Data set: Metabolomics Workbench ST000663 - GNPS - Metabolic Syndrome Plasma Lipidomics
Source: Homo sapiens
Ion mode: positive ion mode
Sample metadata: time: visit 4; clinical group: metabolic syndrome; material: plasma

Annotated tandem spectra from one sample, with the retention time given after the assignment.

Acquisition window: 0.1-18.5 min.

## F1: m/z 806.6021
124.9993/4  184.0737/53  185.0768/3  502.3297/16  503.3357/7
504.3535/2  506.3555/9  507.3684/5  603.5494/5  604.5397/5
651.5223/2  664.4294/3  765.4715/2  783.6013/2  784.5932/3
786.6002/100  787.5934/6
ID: Formula only (level 4): ion C47H85NO7P+; adduct uncertain. Retention time: 6.9 min.
Peak assignments: 124.9993 C2H6O4P+ | 184.0737 C5H15NO4P+ | 502.3297 C26H49NO6P+ | 604.5397 C35H75NO4P+

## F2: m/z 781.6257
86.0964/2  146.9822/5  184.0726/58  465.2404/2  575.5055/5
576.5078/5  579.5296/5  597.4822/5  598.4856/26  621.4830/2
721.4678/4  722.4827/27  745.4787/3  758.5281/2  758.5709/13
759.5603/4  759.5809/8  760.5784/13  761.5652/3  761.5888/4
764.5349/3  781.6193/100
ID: [M+H]+ of SM 40:4;O2, C45H85N2O6P. Confidence 0.94. Retention time: 6.3 min.
Peak assignments: 184.0726 C5H15NO4P+ | 781.6193 C45H86N2O6P+ (precursor)

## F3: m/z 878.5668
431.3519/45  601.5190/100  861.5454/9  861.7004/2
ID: Ion C45H85NO13P+, likely [M+NH4]+ of C45H81O13P; structure open. Likely class: Glycerophospholipids. Confidence 0.98. Retention time: 5.5 min.
Peak assignments: 431.3519 C28H47O3+ | 601.5190 C39H69O4+ | 861.5454 C45H82O13P+ (NH3 lost)

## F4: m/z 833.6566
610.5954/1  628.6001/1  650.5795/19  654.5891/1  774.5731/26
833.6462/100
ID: [M+Na]+ of SM 42:3;O2, C47H91N2O6P. Confidence 0.97. Retention time: 7.3 min.
Peak assignments: 774.5731 C44H82NNaO6P+ (C3H9N lost) | 833.6462 C47H91N2NaO6P+ (precursor)

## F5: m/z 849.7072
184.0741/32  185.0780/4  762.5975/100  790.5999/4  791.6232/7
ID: The ion is C47H98N2O8P+. Confidence 0.96. Retention time: 7.2 min.
Peak assignments: 184.0741 C5H15NO4P+ | 762.5975 C42H85NO8P+ (C5H13N lost) | 791.6232 C43H88N2O8P+ (C4H10 lost)

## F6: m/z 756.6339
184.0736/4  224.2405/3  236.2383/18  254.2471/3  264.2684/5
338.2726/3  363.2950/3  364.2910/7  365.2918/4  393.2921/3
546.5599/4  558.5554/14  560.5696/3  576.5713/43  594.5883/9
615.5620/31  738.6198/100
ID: Ion C44H86NO8+, likely [M+H]+ of C44H85NO8; structure open. Likely class: Sphingolipids. Confidence 0.99. Retention time: 7.4 min.
Peak assignments: 236.2383 C16H30N+ | 264.2684 C18H34N+ | 365.2918 C19H41O6+ | 576.5713 C38H74NO2+ | 738.6198 C44H84NO7+ (H2O lost)

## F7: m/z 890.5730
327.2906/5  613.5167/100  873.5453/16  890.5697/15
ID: Ion C46H85NO13P+, likely [M+NH4]+ of C46H81O13P; structure open. Likely class: Glycerophospholipids. Confidence 0.99. Retention time: 5.7 min.
Peak assignments: 327.2906 C20H39O3+ | 613.5167 C40H69O4+ | 873.5453 C46H82O13P+ (NH3 lost) | 890.5697 C46H85NO13P+ (precursor)

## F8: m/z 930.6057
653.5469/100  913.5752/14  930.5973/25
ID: [M+NH4]+ of PI 40:5, C49H85O13P (rule-based lipid annotation). Sum composition; the individual chains are not resolved. Retention time: 6.0 min.
Peak assignments: 913.5752 C49H86O13P+ (NH3 lost) | 930.5973 C49H89NO13P+ (precursor)

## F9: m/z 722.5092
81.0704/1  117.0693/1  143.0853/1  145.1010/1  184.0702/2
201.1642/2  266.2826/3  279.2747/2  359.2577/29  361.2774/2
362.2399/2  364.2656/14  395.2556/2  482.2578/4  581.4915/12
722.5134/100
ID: The ion is C41H73NO7P+. Likely class: Glycerophospholipids. Confidence 1.00. Retention time: 6.4 min.
Peak assignments: 117.0693 C9H9+ | 201.1642 C15H21+ | 266.2826 C18H36N+ | 359.2577 C23H35O3+ | 364.2656 C25H34NO+ | 722.5134 C41H73NO7P+ (precursor)

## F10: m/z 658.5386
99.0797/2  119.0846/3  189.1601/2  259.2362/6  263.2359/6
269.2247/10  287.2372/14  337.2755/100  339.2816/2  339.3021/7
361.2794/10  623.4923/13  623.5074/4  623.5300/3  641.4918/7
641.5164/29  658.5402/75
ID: C41H68O5, [M+NH4]+: DG 18:2_20:4 or an isomer (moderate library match). Chain lengths come from the fragments; sn-positions and double-bond positions are open. Compound class: diacylglycerol. Retention time: 7.3 min.
Peak assignments: 119.0846 C9H11+ | 263.2359 C18H31O+ | 269.2247 C20H29+ | 287.2372 C20H31O+ | 337.2755 C21H37O3+ | 623.5074 C41H67O4+ (H2O + NH3 lost) | 641.5164 C41H69O5+ (NH3 lost) | 658.5402 C41H72NO5+ (precursor)

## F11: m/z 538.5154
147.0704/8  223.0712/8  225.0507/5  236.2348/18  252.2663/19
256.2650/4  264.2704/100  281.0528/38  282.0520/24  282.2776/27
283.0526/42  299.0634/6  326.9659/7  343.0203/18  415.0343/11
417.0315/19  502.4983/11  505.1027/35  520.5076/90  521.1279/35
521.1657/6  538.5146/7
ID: Cer 18:1;O2/16:0, C34H67NO3, [M+H]+; ceramide by its class-specific fragments. Double-bond positions are not determined. Retention time: 6.9 min.
Peak assignments: 256.2650 C16H34NO+ | 264.2704 C18H34N+ | 282.2776 C18H36NO+ | 502.4983 C34H64NO+ (2 H2O lost) | 520.5076 C34H66NO2+ (H2O lost) | 538.5146 C34H68NO3+ (precursor)

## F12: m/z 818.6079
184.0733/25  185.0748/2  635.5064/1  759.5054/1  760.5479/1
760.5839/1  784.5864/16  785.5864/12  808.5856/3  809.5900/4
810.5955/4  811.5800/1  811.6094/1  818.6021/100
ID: Level 3: PC O-40:7 | C48H84NO7P | [M+H]+. Retention time: 6.5 min.
Peak assignments: 184.0733 C5H15NO4P+ | 818.6021 C48H85NO7P+ (precursor)

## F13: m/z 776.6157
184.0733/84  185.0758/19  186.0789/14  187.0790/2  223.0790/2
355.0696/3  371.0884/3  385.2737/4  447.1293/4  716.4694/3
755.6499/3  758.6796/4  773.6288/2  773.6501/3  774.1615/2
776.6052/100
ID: Level 3: PC 35:0 | C43H86NO8P | [M+H]+. Sum composition; the individual chains are not resolved. Retention time: 7.5 min.
Peak assignments: 184.0733 C5H15NO4P+

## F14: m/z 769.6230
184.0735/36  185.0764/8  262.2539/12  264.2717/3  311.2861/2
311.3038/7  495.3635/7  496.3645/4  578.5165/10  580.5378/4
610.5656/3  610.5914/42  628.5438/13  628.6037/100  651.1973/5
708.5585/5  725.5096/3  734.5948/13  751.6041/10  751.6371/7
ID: The ion is C44H86N2O6P+. Likely class: Organic phosphoric acids and derivatives. Confidence 0.97. Retention time: 7.5 min.
Peak assignments: 184.0735 C5H15NO4P+ | 262.2539 C18H32N+ | 311.3038 C19H39N2O+ | 495.3635 C29H52O4P+ | 610.5914 C42H76NO+ | 628.5438 C37H75NO4P+ | 628.6037 C42H78NO2+

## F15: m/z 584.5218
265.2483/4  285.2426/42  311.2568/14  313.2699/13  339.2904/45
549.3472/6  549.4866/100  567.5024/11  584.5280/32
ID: Fragments are those of a diacylglycerol. Mass fits DG 14:0_18:1, C35H66O5, as [M+NH4]+. Retention time: 7.5 min.
Peak assignments: 285.2426 C17H33O3+ | 311.2568 C19H35O3+ | 339.2904 C21H39O3+ | 549.4866 C35H65O4+ (H2O + NH3 lost) | 567.5024 C35H67O5+ (NH3 lost) | 584.5280 C35H70NO5+ (precursor)

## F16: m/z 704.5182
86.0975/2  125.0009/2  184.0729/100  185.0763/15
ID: phosphatidylcholine; PC 30:1; C38H74NO8P; [M+H]+. Only the total of carbons and double bonds is known. Retention time: 5.7 min.
Peak assignments: 184.0729 C5H15NO4P+

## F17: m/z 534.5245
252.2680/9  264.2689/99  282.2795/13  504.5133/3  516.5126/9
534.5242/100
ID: The ion is C35H68NO2+. Likely class: Sphingolipids. Confidence 1.00. Retention time: 7.1 min.
Peak assignments: 252.2680 C17H34N+ | 264.2689 C18H34N+ | 282.2795 C18H36NO+ | 516.5126 C35H66NO+ (H2O lost) | 534.5242 C35H68NO2+ (precursor)

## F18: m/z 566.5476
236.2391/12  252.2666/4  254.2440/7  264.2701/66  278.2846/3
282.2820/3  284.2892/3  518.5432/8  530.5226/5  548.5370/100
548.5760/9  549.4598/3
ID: [M+H]+ of Cer 18:1;O2/18:0, C36H71NO3 (rule-based lipid annotation). Double-bond positions are not determined. Retention time: 7.5 min.
Peak assignments: 264.2701 C18H34N+ | 548.5370 C36H70NO2+ (H2O lost)

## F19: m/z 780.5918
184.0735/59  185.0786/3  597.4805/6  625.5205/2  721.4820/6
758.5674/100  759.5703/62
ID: Level 4: C45H83NO7P+. Retention time: 6.5 min.
Peak assignments: 184.0735 C5H15NO4P+

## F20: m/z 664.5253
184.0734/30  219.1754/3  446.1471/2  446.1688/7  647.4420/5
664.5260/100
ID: Level 3: PC O-28:0 | C36H74NO7P | [M+H]+. Retention time: 5.7 min.
Peak assignments: 184.0734 C5H15NO4P+ | 219.1754 C15H23O+ | 664.5260 C36H75NO7P+ (precursor)
